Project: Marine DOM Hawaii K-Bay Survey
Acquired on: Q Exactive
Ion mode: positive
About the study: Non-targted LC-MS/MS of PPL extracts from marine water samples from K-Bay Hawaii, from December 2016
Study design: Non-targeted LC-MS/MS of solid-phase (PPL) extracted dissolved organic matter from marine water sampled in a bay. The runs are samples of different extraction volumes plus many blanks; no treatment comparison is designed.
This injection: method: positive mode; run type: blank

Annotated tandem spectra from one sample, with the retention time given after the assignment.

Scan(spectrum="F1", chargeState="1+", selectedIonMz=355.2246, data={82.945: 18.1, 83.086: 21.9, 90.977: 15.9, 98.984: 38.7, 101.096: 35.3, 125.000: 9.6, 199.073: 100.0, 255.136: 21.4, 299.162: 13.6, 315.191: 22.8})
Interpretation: Ion C16H36O6P+, likely [M+H]+ of C16H35O6P; structure open. Likely class: Organic phosphoric acids and derivatives. It comes off at 10.4 min.
Peak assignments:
- m/z 83.086 C6H11+
- m/z 98.984 H4O4P+
- m/z 101.096 C6H13O+
- m/z 125.000 C2H6O4P+
- m/z 199.073 C6H16O5P+
- m/z 255.136 C10H24O5P+
- m/z 299.162 C12H28O6P+
- m/z 315.191 C13H32O6P+
Structure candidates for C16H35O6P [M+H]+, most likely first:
- 0.22 CCCCOCCOP(=O)(OCCCC)OCCOCCCC (in silico)
- 0.78 other

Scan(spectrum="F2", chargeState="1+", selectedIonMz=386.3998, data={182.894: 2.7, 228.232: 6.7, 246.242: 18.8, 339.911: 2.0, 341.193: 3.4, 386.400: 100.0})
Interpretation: Composition C24H52NO2+; not identified further. It comes off at 10.2 min.
Peak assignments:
- m/z 228.232 C14H30NO+
- m/z 246.242 C14H32NO2+
- m/z 386.400 C24H52NO2+ precursor
Structure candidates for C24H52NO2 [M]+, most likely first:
- 0.15 didecyl-(2,3-dihydroxypropyl)-methylazanium, CCCCCCCCCC[N+](C)(CCCCCCCCCC)CC(O)CO
- 0.85 other

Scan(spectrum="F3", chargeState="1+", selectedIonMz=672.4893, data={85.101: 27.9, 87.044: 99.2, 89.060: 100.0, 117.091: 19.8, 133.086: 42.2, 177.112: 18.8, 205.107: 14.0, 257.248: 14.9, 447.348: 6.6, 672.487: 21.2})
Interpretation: Ion C33H70NO12+, likely [M+NH4]+ of C33H66O12; structure open. It comes off at 11.0 min.
Peak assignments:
- m/z 85.101 C6H13+
- m/z 87.044 C4H7O2+
- m/z 89.060 C4H9O2+
- m/z 117.091 C6H13O2+
- m/z 133.086 C6H13O3+
- m/z 177.112 C8H17O4+
- m/z 205.107 C9H17O5+
- m/z 257.248 C16H33O2+
- m/z 672.487 C33H70NO12+ precursor
Structure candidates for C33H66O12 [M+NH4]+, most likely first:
- 0.15 CCCCCCCCCCCCOCCOCCOCCOCCOCCOCCOCCOCCOCCOCCC(=O)O
- 0.09 CCCCCCCCCCCCOCCOCCOCCOCCOCCOCCOCCOCCOCCOCC(=O)OC
- 0.07 CCCCCCCCCCCOCCOCCOCCOCCOCCOCCOCCOCCOCCOCCC(=O)OC (in silico)
- 0.69 other

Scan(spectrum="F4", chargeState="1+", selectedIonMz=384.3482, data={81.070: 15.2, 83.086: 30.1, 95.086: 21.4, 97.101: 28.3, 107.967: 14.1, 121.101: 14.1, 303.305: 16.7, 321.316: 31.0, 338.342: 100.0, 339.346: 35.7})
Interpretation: Ion C23H46NO3+, likely [M+H]+ of C23H45NO3; structure open. It comes off at 11.5 min.
Peak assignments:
- m/z 81.070 C6H9+
- m/z 83.086 C6H11+
- m/z 95.086 C7H11+
- m/z 97.101 C7H13+
- m/z 121.101 C9H13+
- m/z 303.305 C22H39+
- m/z 321.316 C22H41O+
- m/z 338.342 C22H44NO+

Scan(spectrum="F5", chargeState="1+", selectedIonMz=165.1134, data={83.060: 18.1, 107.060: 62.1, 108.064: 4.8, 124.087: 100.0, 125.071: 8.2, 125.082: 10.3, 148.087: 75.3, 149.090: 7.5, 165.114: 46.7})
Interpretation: Composition C8H13N4+; not identified further. It comes off at 13.1 min.
Peak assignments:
- m/z 83.060 C4H7N2+
- m/z 107.060 C6H7N2+
- m/z 124.087 C6H10N3+
- m/z 125.082 C5H9N4+
- m/z 148.087 C8H10N3+
- m/z 165.114 C8H13N4+ precursor

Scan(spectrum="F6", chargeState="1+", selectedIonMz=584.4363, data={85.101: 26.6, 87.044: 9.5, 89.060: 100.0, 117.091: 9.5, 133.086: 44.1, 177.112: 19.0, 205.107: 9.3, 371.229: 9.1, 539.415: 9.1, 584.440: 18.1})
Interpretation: Ion C29H62NO10+, likely [M+NH4]+ of C29H58O10; structure open. Likely class: Carboxylic acids and derivatives. It comes off at 11.1 min.
Peak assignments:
- m/z 85.101 C6H13+
- m/z 87.044 C4H7O2+
- m/z 89.060 C4H9O2+
- m/z 117.091 C6H13O2+
- m/z 133.086 C6H13O3+
- m/z 177.112 C8H17O4+
- m/z 205.107 C9H17O5+
- m/z 371.229 C16H35O9+
- m/z 539.415 C28H59O9+
- m/z 584.440 C29H62NO10+ precursor
Structure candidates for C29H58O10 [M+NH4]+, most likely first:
- 0.12 CCCCCCCCCCCCOCCOCCOCCOCCOCCOCCOCCOCCOC=O (in silico)
- 0.03 CCCCCCCCCCCCOCCOCCOCCOCCOCCOCCOCCOCCC(=O)O
- 0.85 other
